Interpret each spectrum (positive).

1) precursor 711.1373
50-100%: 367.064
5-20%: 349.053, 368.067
Composition C28H32NaO20+; not identified further. tR 1.1 min. Collision energy 60.
Peak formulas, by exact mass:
  349.053 C14H14NaO9+
  367.064 C14H16NaO10+

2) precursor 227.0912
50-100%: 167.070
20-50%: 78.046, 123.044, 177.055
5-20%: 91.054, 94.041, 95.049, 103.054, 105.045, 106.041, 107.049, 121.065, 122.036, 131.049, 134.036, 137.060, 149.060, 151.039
Likely formula C11H14O5 ([M+H]+, ion C11H15O5+). tR 1.4 min. Collision energy 60.
Peak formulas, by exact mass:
  78.046 C6H6+•
  91.054 C7H7+ (loss of C4H8O5)
  95.049 C6H7O+ (loss of C5H8O4)
  103.054 C8H7+ (loss of C3H8O5)
  107.049 C7H7O+ (loss of C4H8O4)
  121.065 C8H9O+ (loss of C3H6O4)
  123.044 C7H7O2+ (loss of C4H8O3)
  131.049 C9H7O+ (loss of C2H8O4)
  137.060 C8H9O2+ (loss of C3H6O3)
  149.060 C9H9O2+ (loss of C2H6O3)
  151.039 C8H7O3+ (loss of C3H8O2)
  167.070 C9H11O3+ (loss of C2H4O2)
  177.055 C10H9O3+ (loss of CH6O2)

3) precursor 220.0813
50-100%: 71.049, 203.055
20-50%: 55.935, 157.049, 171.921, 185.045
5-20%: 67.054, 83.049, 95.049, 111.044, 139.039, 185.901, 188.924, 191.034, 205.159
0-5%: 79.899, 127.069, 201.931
Likely formula C8H10O6 ([M+NH4]+, ion C8H14NO6+). tR 1.1 min. Collision energy 60.
Peak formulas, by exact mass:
  67.054 C5H7+ (loss of C3H7NO6)
  71.049 C4H7O+ (loss of C4H7NO5)
  83.049 C5H7O+ (loss of C3H7NO5)
  95.049 C6H7O+ (loss of C2H7NO5)
  111.044 C6H7O2+ (loss of C2H7NO4)
  139.039 C7H7O3+ (loss of CH7NO3)
  157.049 C7H9O4+ (loss of CH5NO2)
  185.045 C8H9O5+ (loss of H2O + NH3)
  203.055 C8H11O6+ (loss of NH3)

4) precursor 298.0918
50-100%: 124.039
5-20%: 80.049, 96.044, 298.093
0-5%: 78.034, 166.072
Likely formula C13H15NO7 ([M+H]+, ion C13H16NO7+). tR 1.5 min. Collision energy 60.
Peak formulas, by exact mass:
  80.049 C5H6N+
  96.044 C5H6NO+
  124.039 C6H6NO2+ (loss of C7H10O5)
  298.093 C13H16NO7+ precursor
Chance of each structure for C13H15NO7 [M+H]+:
  O=C(OC1CC(O)(C(=O)O)CC(O)C1O)c1cccnc1 (in silico) 14%
  none of these 86%

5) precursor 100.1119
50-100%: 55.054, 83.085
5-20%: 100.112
Composition C6H14N+; not identified further. tR 1.5 min. Collision energy 60.
Peak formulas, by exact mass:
  55.054 C4H7+ (loss of C2H7N)
  83.085 C6H11+ (loss of NH3)
  100.112 C6H14N+ precursor

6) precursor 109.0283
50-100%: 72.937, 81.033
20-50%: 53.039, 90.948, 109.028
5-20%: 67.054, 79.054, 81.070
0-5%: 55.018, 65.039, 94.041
Composition C6H5O2+; not identified further. tR 1.4 min. Collision energy 60.
Peak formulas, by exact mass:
  53.039 C4H5+ (loss of C2O2)
  65.039 C5H5+ (loss of CO2)
  81.033 C5H5O+ (loss of CO)
  109.028 C6H5O2+ precursor
Chance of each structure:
  1,4-benzoquinone, O=C1C=CC(=O)C=C1 as [M+H]+ 27%
  1,2-Benzoquinone, O=C1C=CC=CC1=O as [M+H]+ 16%
  Pyrogallol, Oc1cccc(O)c1O as [M+H-H2O]+ 4%
  Hydroxyquinol, Oc1ccc(O)c(O)c1 as [M+H-H2O]+ 4%
  none of these 49%

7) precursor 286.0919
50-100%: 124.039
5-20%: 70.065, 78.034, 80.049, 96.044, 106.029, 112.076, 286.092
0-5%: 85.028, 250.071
Composition C12H16NO7+; not identified further. tR 1.6 min. Collision energy 60.
Peak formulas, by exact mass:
  70.065 C4H8N+
  78.034 C5H4N+
  80.049 C5H6N+
  85.028 C4H5O2+
  96.044 C5H6NO+ (loss of C7H10O6)
  106.029 C6H4NO+ (loss of C6H12O6)
  112.076 C6H10NO+ (loss of C6H6O6)
  124.039 C6H6NO2+ (loss of C6H10O5)
  286.092 C12H16NO7+ precursor
Chance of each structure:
  Buchananine, O=C(OCC1OC(O)C(O)C(O)C1O)c1cccnc1 as [M+H]+ 25%
  O=CC(O)C(O)C(O)C(O)COC(=O)c1ccncc1 as [M+H]+ 6%
  O=CC(O)C(O)C(O)C(O)COC(=O)c1cccnc1 as [M+H]+ 5%
  N-Glucosylnicotinate, O=C(O)c1ccc[n+](C2OC(CO)C(O)C(O)C2O)c1 as [M]+ 3%
  none of these 61%

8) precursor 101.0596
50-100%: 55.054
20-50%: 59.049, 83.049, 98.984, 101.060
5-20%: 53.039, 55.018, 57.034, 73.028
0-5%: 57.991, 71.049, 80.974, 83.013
Likely formula C5H8O2 ([M+H]+, ion C5H9O2+). Class: Lactones. tR 1.5 min. Collision energy 60.
Peak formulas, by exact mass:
  53.039 C4H5+ (loss of CH4O2)
  55.018 C3H3O+ (loss of C2H6O)
  55.054 C4H7+ (loss of CH2O2)
  57.034 C3H5O+ (loss of C2H4O)
  59.049 C3H7O+ (loss of C2H2O)
  73.028 C3H5O2+ (loss of C2H4)
  83.049 C5H7O+ (loss of H2O)
  101.060 C5H9O2+ precursor
Chance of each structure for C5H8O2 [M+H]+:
  5-valerolactone, O=C1CCCCO1 47%
  pent-2-enoic acid, CCC=CC(=O)O 9%
  4-ethyloxetan-2-one, CCC1CC(=O)O1 5%
  none of these 39%

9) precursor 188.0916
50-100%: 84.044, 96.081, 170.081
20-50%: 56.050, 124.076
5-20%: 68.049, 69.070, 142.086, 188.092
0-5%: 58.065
Likely formula C8H13NO4 ([M+H]+, ion C8H14NO4+). Class: Carboxylic acids and derivatives. tR 1.2 min. Collision energy 60.
Peak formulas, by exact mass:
  56.050 C3H6N+ (loss of C5H8O4)
  68.049 C4H6N+ (loss of C4H8O4)
  69.070 C5H9+ (loss of C3H5NO4)
  84.044 C4H6NO+ (loss of C4H8O3)
  96.081 C6H10N+ (loss of C2H4O4)
  124.076 C7H10NO+ (loss of CH2O2 + H2O)
  142.086 C7H12NO2+ (loss of CH2O2)
  170.081 C8H12NO3+ (loss of H2O)
  188.092 C8H14NO4+ precursor
Chance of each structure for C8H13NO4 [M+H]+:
  2-(cyclopropylamino)pentanedioic acid, O=C(O)CCC(NC1CC1)C(=O)O 12%
  2-(prop-2-enylamino)pentanedioic acid, C=CCNC(CCC(=O)O)C(=O)O 8%
  1-(2-hydroxypropyl)-5-oxopyrrolidine-2-carboxylic acid, CC(O)CN1C(=O)CCC1C(=O)O 5%
  none of these 75%

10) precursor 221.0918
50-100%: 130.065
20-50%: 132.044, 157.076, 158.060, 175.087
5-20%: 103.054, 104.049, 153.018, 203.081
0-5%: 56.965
Likely formula C11H12N2O3 ([M+H]+, ion C11H13N2O3+). tR 1.2 min. Collision energy 60.
Peak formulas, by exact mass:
  103.054 C8H7+ (loss of C3H6N2O3)
  104.049 C7H6N+ (loss of C4H7NO3)
  130.065 C9H8N+ (loss of C2H5NO3)
  132.044 C8H6NO+ (loss of C3H7NO2)
  157.076 C10H9N2+ (loss of CH2O2 + H2O)
  158.060 C10H8NO+ (loss of CH5NO2)
  175.087 C10H11N2O+ (loss of CH2O2)
  203.081 C11H11N2O2+ (loss of H2O)
Chance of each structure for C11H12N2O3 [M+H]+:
  Oxindolylalanine, NC(CC1C(=O)Nc2ccccc21)C(=O)O 39%
  2-amino-3-(3-hydroxyindol-3-yl)propanoic acid, NC(CC1(O)C=Nc2ccccc21)C(=O)O 5%
  2-(3-amino-2-oxo-3,4-dihydro-1H-quinolin-4-yl)acetic acid, NC1C(=O)Nc2ccccc2C1CC(=O)O 4%
  NC1CC2(O)C(O)c3ccccc3N2C1=O (in silico) 3%
  none of these 49%

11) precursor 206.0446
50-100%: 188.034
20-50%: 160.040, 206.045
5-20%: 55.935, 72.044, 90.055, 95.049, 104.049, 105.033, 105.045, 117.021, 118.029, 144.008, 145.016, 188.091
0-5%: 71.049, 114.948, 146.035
Likely formula C10H7NO4 ([M+H]+, ion C10H8NO4+). tR 1.4 min. Collision energy 60.
Peak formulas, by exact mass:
  104.049 C7H6N+ (loss of C3H2O4)
  105.033 C7H5O+ (loss of C3H3NO3)
  118.029 C7H4NO+ (loss of C3H4O3)
  160.040 C9H6NO2+ (loss of CH2O2)
  188.034 C10H6NO3+ (loss of H2O)
  206.045 C10H8NO4+ precursor

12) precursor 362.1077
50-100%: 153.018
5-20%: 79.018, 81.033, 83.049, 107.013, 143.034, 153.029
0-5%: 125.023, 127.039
Composition C14H20NO10+; not identified further. tR 1.1 min. Collision energy 60.
Peak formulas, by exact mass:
  79.018 C5H3O+
  81.033 C5H5O+
  83.049 C5H7O+
  125.023 C6H5O3+
  143.034 C6H7O4+
  153.018 C7H5O4+

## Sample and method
Organism: Quercus ilex
Mass spectrometer: Thermo Q Exactive Orbitrap
This injection: material: leaf; time: day 12; treatment: combined stress (P. cinnamomi inoculation plus drought); method: positive mode; chromatography: Reversed phase; ACQUITY UPLC BEH C18 (100 x 2.1mm,1.7um)
Study: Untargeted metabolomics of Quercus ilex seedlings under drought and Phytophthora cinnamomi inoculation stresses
